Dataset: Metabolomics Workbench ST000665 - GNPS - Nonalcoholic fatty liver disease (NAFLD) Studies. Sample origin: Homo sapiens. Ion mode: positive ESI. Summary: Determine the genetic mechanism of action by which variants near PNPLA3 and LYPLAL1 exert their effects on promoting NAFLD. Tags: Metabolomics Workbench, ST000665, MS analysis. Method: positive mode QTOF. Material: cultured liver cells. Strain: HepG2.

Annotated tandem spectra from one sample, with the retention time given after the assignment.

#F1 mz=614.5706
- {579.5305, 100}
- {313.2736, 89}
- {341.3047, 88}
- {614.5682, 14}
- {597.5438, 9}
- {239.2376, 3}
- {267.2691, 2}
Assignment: Lipid: DG 16:0_18:0 (C37H72O5, [M+NH4]+). The spectrum gives chain length, not branching or attachment site. tR 8.4 min.
Peak formulas, by exact mass: m/z 313.2736 C19H37O3+; m/z 341.3047 C21H41O3+; m/z 597.5438 C37H73O5+ loss of NH3; m/z 614.5682 C37H76NO5+ (precursor)

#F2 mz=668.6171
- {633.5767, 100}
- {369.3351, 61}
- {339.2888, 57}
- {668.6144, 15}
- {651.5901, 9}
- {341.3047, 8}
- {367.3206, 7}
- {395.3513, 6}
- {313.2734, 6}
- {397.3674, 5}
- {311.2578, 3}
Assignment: Lipid: DG 18:1_20:0 (C41H78O5, [M+NH4]+). Chain lengths come from the fragments; sn-positions and double-bond positions are open. tR 9.0 min.
Peak formulas, by exact mass: m/z 313.2734 C19H37O3+; m/z 339.2888 C21H39O3+; m/z 341.3047 C21H41O3+; m/z 367.3206 C23H43O3+; m/z 369.3351 C23H45O3+; m/z 395.3513 C25H47O3+; m/z 397.3674 C25H49O3+; m/z 651.5901 C41H79O5+ loss of NH3; m/z 668.6144 C41H82NO5+ (precursor)

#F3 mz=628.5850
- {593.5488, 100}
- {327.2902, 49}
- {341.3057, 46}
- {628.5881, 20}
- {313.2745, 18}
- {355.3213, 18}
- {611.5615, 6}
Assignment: Lipid: DG 35:0 (C38H74O5, [M+NH4]+). Sum composition; the individual chains are not resolved. tR 8.6 min.
Peak formulas, by exact mass: m/z 313.2745 C19H37O3+; m/z 327.2902 C20H39O3+; m/z 341.3057 C21H41O3+; m/z 355.3213 C22H43O3+; m/z 593.5488 C38H73O4+ loss of H2O + NH3; m/z 611.5615 C38H75O5+ loss of NH3; m/z 628.5881 C38H78NO5+ (precursor)

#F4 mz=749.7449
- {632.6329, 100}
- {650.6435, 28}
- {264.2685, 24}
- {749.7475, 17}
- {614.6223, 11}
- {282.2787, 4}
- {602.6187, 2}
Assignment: [M+NH4]+ of Cer 48:2;O2, C48H93NO3. Confidence 0.91. tR 8.9 min.
Peak formulas, by exact mass: m/z 264.2685 C18H34N+; m/z 282.2787 C18H36NO+; m/z 632.6329 C42H82NO2+; m/z 650.6435 C42H84NO3+ loss of C6H13N; m/z 749.7475 C48H97N2O3+ (precursor)

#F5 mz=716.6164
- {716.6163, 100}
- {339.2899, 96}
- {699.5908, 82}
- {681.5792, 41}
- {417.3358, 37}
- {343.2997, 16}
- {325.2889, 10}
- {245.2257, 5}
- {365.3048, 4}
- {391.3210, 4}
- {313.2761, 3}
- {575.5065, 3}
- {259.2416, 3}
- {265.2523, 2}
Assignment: [M+NH4]+ of DG 18:1_24:4, C45H78O5 (rule-based lipid annotation). Chain lengths come from the fragments; sn-positions and double-bond positions are open. tR 8.5 min.
Peak formulas, by exact mass: m/z 245.2257 C18H29+; m/z 325.2889 C24H37+; m/z 339.2899 C21H39O3+; m/z 343.2997 C24H39O+; m/z 417.3358 C27H45O3+; m/z 681.5792 C45H77O4+ loss of H2O + NH3; m/z 699.5908 C45H79O5+ loss of NH3; m/z 716.6163 C45H82NO5+ (precursor)

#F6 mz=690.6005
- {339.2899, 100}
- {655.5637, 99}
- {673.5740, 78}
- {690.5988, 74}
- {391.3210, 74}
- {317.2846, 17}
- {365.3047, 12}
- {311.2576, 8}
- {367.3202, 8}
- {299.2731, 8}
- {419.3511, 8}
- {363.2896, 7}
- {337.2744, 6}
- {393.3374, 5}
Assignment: Lipid: DG 18:1_22:3 (C43H76O5, [M+NH4]+). Chain lengths come from the fragments; sn-positions and double-bond positions are open. tR 8.3 min.
Peak formulas, by exact mass: m/z 299.2731 C22H35+; m/z 311.2576 C19H35O3+; m/z 317.2846 C22H37O+; m/z 337.2744 C21H37O3+; m/z 339.2899 C21H39O3+; m/z 363.2896 C23H39O3+; m/z 365.3047 C23H41O3+; m/z 367.3202 C23H43O3+; m/z 391.3210 C25H43O3+; m/z 393.3374 C25H45O3+; m/z 419.3511 C27H47O3+; m/z 655.5637 C43H75O4+ loss of H2O + NH3; m/z 673.5740 C43H77O5+ loss of NH3; m/z 690.5988 C43H80NO5+ (precursor)

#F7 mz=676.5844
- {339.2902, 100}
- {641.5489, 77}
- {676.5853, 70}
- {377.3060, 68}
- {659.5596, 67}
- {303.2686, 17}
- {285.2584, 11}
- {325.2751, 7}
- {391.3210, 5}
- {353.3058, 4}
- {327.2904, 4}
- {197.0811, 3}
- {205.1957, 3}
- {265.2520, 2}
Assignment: [M+NH4]+ of DG 18:1_21:3, C42H74O5 (rule-based lipid annotation). tR 8.2 min.
Peak formulas, by exact mass: m/z 285.2584 C21H33+; m/z 303.2686 C21H35O+; m/z 325.2751 C20H37O3+; m/z 339.2902 C21H39O3+; m/z 377.3060 C24H41O3+; m/z 391.3210 C25H43O3+; m/z 641.5489 C42H73O4+ loss of H2O + NH3; m/z 659.5596 C42H75O5+ loss of NH3; m/z 676.5853 C42H78NO5+ (precursor)

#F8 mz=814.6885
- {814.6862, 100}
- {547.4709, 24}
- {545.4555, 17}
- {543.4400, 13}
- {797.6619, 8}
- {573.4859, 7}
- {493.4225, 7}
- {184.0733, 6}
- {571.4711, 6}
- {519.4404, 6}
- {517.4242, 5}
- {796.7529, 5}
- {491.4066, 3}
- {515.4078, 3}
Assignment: [M+NH4]+ of TG 48:5, C51H88O6 (rule-based lipid annotation). tR 9.6 min.
Peak formulas, by exact mass: m/z 493.4225 C31H57O4+; m/z 515.4078 C33H55O4+; m/z 517.4242 C33H57O4+; m/z 519.4404 C33H59O4+; m/z 543.4400 C35H59O4+; m/z 545.4555 C35H61O4+; m/z 547.4709 C35H63O4+; m/z 571.4711 C37H63O4+; m/z 573.4859 C37H65O4+; m/z 797.6619 C51H89O6+ loss of NH3; m/z 814.6862 C51H92NO6+ (precursor)

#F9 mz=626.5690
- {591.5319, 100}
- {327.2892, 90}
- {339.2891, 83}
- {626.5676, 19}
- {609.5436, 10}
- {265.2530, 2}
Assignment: Lipid: DG 17:0_18:1 (C38H72O5, [M+NH4]+). tR 8.1 min.
Peak formulas, by exact mass: m/z 327.2892 C20H39O3+; m/z 339.2891 C21H39O3+; m/z 591.5319 C38H71O4+ loss of H2O + NH3; m/z 609.5436 C38H73O5+ loss of NH3; m/z 626.5676 C38H76NO5+ (precursor)

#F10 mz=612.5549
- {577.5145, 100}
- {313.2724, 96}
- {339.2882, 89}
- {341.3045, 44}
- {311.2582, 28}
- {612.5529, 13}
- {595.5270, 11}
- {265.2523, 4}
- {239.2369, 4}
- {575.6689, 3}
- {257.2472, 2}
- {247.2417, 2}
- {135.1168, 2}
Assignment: [M+NH4]+ of DG 34:1, C37H70O5 (rule-based lipid annotation). Only the total of carbons and double bonds is known. tR 8.1 min.
Peak formulas, by exact mass: m/z 265.2523 C18H33O+; m/z 311.2582 C19H35O3+; m/z 313.2724 C19H37O3+; m/z 339.2882 C21H39O3+; m/z 341.3045 C21H41O3+; m/z 595.5270 C37H71O5+ loss of NH3; m/z 612.5529 C37H74NO5+ (precursor)

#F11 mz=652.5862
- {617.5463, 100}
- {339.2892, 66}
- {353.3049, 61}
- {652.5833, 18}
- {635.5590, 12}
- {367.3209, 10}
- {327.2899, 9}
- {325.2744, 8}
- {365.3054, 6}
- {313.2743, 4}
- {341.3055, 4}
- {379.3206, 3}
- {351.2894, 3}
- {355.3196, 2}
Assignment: DG 18:1_19:1, C40H74O5, [M+NH4]+; diacylglycerol by its class-specific fragments. tR 8.4 min.
Peak formulas, by exact mass: m/z 325.2744 C20H37O3+; m/z 327.2899 C20H39O3+; m/z 339.2892 C21H39O3+; m/z 353.3049 C22H41O3+; m/z 365.3054 C23H41O3+; m/z 367.3209 C23H43O3+; m/z 635.5590 C40H75O5+ loss of NH3; m/z 652.5833 C40H78NO5+ (precursor)

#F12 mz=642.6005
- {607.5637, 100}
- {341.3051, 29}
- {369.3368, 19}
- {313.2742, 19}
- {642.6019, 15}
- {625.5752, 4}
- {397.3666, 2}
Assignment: Fragments are those of a diacylglycerol. Mass fits DG 36:0, C39H76O5, as [M+NH4]+. Only the total of carbons and double bonds is known. tR 8.9 min.
Peak formulas, by exact mass: m/z 313.2742 C19H37O3+; m/z 341.3051 C21H41O3+; m/z 369.3368 C23H45O3+; m/z 607.5637 C39H75O4+ loss of H2O + NH3; m/z 625.5752 C39H77O5+ loss of NH3; m/z 642.6019 C39H80NO5+ (precursor)

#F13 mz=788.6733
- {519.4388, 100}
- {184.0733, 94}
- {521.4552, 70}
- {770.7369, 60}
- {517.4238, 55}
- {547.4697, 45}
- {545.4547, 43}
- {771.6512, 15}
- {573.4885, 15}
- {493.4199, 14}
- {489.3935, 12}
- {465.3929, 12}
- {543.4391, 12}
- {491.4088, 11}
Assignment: Level 3: TG 46:4 | C49H86O6 | [M+NH4]+. tR 9.6 min.
Peak formulas, by exact mass: m/z 465.3929 C29H53O4+; m/z 489.3935 C31H53O4+; m/z 491.4088 C31H55O4+; m/z 517.4238 C33H57O4+; m/z 519.4388 C33H59O4+; m/z 521.4552 C33H61O4+; m/z 543.4391 C35H59O4+; m/z 545.4547 C35H61O4+; m/z 547.4697 C35H63O4+; m/z 573.4885 C37H65O4+; m/z 771.6512 C49H87O6+ loss of NH3

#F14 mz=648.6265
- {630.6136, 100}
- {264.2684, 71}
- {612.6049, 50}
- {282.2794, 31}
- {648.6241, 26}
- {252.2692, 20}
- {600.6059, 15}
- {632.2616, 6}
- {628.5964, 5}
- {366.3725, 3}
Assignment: ceramide; Cer 18:1;O2/24:1; C42H81NO3; [M+H]+. Double-bond positions are not determined. tR 8.5 min.
Peak formulas, by exact mass: m/z 252.2692 C17H34N+; m/z 264.2684 C18H34N+; m/z 282.2794 C18H36NO+; m/z 600.6059 C41H78NO+ loss of CH4O2; m/z 612.6049 C42H78NO+ loss of 2 H2O; m/z 648.6241 C42H82NO3+ (precursor)

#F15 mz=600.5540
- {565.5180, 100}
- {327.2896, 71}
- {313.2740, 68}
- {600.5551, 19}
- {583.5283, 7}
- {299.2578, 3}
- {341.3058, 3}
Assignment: Level 3: DG 16:0_17:0 | C36H70O5 | [M+NH4]+. The spectrum gives chain length, not branching or attachment site. tR 8.1 min.
Peak formulas, by exact mass: m/z 313.2740 C19H37O3+; m/z 327.2896 C20H39O3+; m/z 565.5180 C36H69O4+ loss of H2O + NH3; m/z 583.5283 C36H71O5+ loss of NH3; m/z 600.5551 C36H74NO5+ (precursor)

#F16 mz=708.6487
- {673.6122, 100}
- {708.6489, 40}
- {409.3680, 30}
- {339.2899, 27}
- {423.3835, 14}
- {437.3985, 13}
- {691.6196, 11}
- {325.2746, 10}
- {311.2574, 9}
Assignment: diacylglycerol; DG 41:2; C44H82O5; [M+NH4]+. tR 9.2 min.
Peak formulas, by exact mass: m/z 311.2574 C19H35O3+; m/z 325.2746 C20H37O3+; m/z 339.2899 C21H39O3+; m/z 409.3680 C26H49O3+; m/z 423.3835 C27H51O3+; m/z 437.3985 C28H53O3+; m/z 673.6122 C44H81O4+ loss of H2O + NH3; m/z 708.6489 C44H86NO5+ (precursor)

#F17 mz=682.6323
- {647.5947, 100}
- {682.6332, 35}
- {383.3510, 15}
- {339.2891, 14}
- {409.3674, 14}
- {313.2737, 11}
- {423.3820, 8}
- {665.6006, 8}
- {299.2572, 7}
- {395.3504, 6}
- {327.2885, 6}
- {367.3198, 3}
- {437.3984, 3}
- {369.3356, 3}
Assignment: Best ion formula, uncertain: C42H84NO5+. tR 9.1 min.
Peak formulas, by exact mass: m/z 299.2572 C18H35O3+; m/z 313.2737 C19H37O3+; m/z 327.2885 C20H39O3+; m/z 339.2891 C21H39O3+; m/z 383.3510 C24H47O3+; m/z 395.3504 C25H47O3+; m/z 409.3674 C26H49O3+; m/z 423.3820 C27H51O3+; m/z 647.5947 C42H79O4+ loss of H2O + NH3; m/z 682.6332 C42H84NO5+ (precursor)

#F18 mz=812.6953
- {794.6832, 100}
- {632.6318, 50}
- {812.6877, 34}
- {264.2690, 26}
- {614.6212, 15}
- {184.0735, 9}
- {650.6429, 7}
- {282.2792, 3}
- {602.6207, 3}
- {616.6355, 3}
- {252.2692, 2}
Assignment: Ion C48H94NO8+, likely [M+H]+ of C48H93NO8; structure open. Class: Sphingolipids. Confidence 1.00. tR 8.5 min.
Peak formulas, by exact mass: m/z 264.2690 C18H34N+; m/z 614.6212 C42H80NO+; m/z 632.6318 C42H82NO2+; m/z 650.6429 C42H84NO3+; m/z 794.6832 C48H92NO7+ loss of H2O

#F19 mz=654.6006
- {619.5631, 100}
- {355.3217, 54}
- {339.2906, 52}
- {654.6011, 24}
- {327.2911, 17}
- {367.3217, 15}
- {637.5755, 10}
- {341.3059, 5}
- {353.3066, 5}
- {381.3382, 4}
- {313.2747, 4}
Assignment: Fragments are those of a diacylglycerol. Mass fits DG 18:1_19:0, C40H76O5, as [M+NH4]+. tR 8.7 min.
Peak formulas, by exact mass: m/z 313.2747 C19H37O3+; m/z 327.2911 C20H39O3+; m/z 339.2906 C21H39O3+; m/z 341.3059 C21H41O3+; m/z 353.3066 C22H41O3+; m/z 355.3217 C22H43O3+; m/z 367.3217 C23H43O3+; m/z 381.3382 C24H45O3+; m/z 619.5631 C40H75O4+ loss of H2O + NH3; m/z 637.5755 C40H77O5+ loss of NH3; m/z 654.6011 C40H80NO5+ (precursor)

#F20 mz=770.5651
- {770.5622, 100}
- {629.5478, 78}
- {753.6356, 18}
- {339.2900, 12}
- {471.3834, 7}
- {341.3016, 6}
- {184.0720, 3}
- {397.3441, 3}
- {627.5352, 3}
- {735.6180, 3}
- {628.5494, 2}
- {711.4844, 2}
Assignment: Lipid: PE 38:3 (C43H80NO8P, [M+H]+). tR 8.9 min.
Peak formulas, by exact mass: m/z 339.2900 C21H39O3+; m/z 471.3834 C31H51O3+; m/z 629.5478 C41H73O4+; m/z 770.5622 C43H81NO8P+ (precursor)

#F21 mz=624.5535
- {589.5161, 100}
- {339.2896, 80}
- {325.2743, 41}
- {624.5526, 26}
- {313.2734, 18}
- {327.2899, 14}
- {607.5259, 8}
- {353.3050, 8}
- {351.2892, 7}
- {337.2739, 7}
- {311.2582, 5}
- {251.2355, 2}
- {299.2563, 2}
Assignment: [M+NH4]+ of DG 17:1_18:1, C38H70O5 (rule-based lipid annotation). Chain lengths come from the fragments; sn-positions and double-bond positions are open. tR 8.0 min.
Peak formulas, by exact mass: m/z 311.2582 C19H35O3+; m/z 313.2734 C19H37O3+; m/z 325.2743 C20H37O3+; m/z 327.2899 C20H39O3+; m/z 337.2739 C21H37O3+; m/z 339.2896 C21H39O3+; m/z 351.2892 C22H39O3+; m/z 353.3050 C22H41O3+; m/z 589.5161 C38H69O4+ loss of H2O + NH3; m/z 624.5526 C38H74NO5+ (precursor)

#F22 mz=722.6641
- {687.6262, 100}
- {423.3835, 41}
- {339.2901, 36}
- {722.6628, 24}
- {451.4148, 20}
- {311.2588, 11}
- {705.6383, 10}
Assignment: Level 3: DG 42:2 | C45H84O5 | [M+NH4]+. Sum composition; the individual chains are not resolved. tR 9.4 min.
Peak formulas, by exact mass: m/z 311.2588 C19H35O3+; m/z 339.2901 C21H39O3+; m/z 423.3835 C27H51O3+; m/z 451.4148 C29H55O3+; m/z 687.6262 C45H83O4+ loss of H2O + NH3; m/z 705.6383 C45H85O5+ loss of NH3; m/z 722.6628 C45H88NO5+ (precursor)

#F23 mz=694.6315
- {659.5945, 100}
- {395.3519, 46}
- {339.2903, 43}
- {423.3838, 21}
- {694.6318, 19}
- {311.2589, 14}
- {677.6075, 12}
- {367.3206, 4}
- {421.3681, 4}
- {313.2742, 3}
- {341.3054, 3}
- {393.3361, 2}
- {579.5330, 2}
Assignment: diacylglycerol; DG 40:2; C43H80O5; [M+NH4]+. tR 9.0 min.
Peak formulas, by exact mass: m/z 311.2589 C19H35O3+; m/z 339.2903 C21H39O3+; m/z 395.3519 C25H47O3+; m/z 423.3838 C27H51O3+; m/z 659.5945 C43H79O4+ loss of H2O + NH3; m/z 677.6075 C43H81O5+ loss of NH3; m/z 694.6318 C43H84NO5+ (precursor)
